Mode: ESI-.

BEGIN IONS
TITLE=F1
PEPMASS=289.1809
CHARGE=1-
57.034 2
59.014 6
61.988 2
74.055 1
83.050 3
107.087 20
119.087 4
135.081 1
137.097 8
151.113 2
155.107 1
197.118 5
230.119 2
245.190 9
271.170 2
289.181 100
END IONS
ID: Composition C18H25O3-; not identified further. Likely class: Fatty Acyls. Energy setting: 27.5.

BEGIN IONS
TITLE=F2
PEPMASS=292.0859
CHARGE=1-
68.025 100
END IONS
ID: Triadimefon, CC(C)(C)C(=O)C(Oc1ccc(Cl)cc1)n1cncn1; C14H16ClN3O2, [M-H]-. No standard was run. Likely class: Phenol ethers. Energy setting: 27.5.
Possible structures for C14H16ClN3O2 [M-H]- (probability): Triadimefon, CC(C)(C)C(=O)C(Oc1ccc(Cl)cc1)n1cncn1: 0.97 | other: 0.03

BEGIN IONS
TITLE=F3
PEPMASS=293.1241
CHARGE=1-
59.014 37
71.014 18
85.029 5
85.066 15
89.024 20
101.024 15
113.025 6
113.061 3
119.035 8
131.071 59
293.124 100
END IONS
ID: Main product ions: 131.071 C6H11O3-, 59.014 C2H3O2-. Likely formula C12H22O8 ([M-H]-, ion C12H21O8-). Energy setting: 27.5.

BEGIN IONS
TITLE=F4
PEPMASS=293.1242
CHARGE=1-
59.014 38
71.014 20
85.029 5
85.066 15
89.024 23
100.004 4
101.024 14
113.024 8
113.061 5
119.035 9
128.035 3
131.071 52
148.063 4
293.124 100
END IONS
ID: Composition C12H21O8-; not identified further. Energy setting: 27.5.

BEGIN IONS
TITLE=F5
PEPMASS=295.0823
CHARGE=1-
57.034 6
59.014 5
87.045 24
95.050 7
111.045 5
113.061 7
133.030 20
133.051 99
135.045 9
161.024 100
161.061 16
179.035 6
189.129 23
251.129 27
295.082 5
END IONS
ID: Assigned ions: 161.024 C9H5O3-, 133.051 C5H9O4-. Composition C14H15O7-; not identified further. Likely class: Cinnamic acids and derivatives. Energy setting: 27.5.

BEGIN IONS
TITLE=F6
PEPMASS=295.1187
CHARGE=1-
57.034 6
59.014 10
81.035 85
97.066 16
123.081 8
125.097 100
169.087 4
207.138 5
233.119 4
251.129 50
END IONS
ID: Likely formula C15H20O6 ([M-H]-, ion C15H19O6-). Energy setting: 27.5.
Possible structures for C15H20O6 [M-H]- (probability): 9-(4-hydroxy-6-methyl-2-oxopyran-3-yl)-9-oxononanoic acid, Cc1cc(O)c(C(=O)CCCCCCCC(=O)O)c(=O)o1: 0.25 | O=C(O)CCCCCCCC(=O)Cc1ccc(C(=O)O)o1 (in silico): 0.09 | other: 0.66

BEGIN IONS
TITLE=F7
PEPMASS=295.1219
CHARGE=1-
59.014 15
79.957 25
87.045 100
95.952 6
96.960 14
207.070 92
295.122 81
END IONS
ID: Composition C12H23O6S-; not identified further. Energy setting: 27.5.

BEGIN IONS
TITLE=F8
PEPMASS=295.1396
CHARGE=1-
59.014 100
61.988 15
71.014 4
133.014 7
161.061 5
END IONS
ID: Assigned ions: 161.061 C10H9O2-, 133.014 C4H5O5-, 71.014 C3H3O2-, 59.014 C2H3O2-. Composition C12H23O8-; not identified further. Energy setting: 27.5.

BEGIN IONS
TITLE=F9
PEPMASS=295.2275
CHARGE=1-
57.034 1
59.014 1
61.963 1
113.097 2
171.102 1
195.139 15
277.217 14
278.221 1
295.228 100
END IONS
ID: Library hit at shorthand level: FA 18:2;O | C18H32O3 | [M-H]-. Only the carbons, unsaturation and extra oxygens of the chain are known. (fatty acid). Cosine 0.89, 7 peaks. Energy setting: 27.5.

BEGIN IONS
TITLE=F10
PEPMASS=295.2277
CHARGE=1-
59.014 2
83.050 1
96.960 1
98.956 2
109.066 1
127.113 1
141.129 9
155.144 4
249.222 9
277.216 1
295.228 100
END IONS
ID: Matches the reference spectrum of FA 18:2;O: C18H32O3, ion [M-H]-. (fatty acid). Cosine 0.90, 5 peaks. Energy setting: 27.5.

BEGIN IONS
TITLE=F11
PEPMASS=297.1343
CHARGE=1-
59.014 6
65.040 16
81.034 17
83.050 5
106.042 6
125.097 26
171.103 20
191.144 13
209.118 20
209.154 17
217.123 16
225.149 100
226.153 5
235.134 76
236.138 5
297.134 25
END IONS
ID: Main product ions: 225.149 C13H21O3-, 209.118 C12H17O3-, 171.103 C9H15O3-, 125.097 C8H13O-, 81.034 C5H5O-, 65.040 C5H5-. Likely formula C15H22O6 ([M-H]-, ion C15H21O6-). Energy setting: 27.5.

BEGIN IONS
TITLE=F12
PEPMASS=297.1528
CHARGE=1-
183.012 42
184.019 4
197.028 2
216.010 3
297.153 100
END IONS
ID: Likely formula C16H26O3S ([M-H]-, ion C16H25O3S-). Likely class: Benzene and substituted derivatives. Energy setting: 27.5.
Possible structures for C16H26O3S [M-H]- (probability): 4-decan-3-ylbenzenesulfonic acid, CCCCCCCC(CC)c1ccc(S(=O)(=O)O)cc1: 0.19 | 4-decan-2-ylbenzenesulfonic acid, CCCCCCCCC(C)c1ccc(S(=O)(=O)O)cc1: 0.07 | 4-decylbenzenesulfonic acid, CCCCCCCCCCc1ccc(S(=O)(=O)O)cc1: 0.05 | 4-decan-5-ylbenzenesulfonic acid, CCCCCC(CCCC)c1ccc(S(=O)(=O)O)cc1: 0.04 | C10-LAS, CCCCCCC(CCC)c1ccc(S(=O)(=O)O)cc1: 0.04 | other: 0.61

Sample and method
Study organism: Canna indica
Mass spectrometer: Q Exactive
Study: Reference metabolome of Canna indica, several tissues, redundant spectra removed
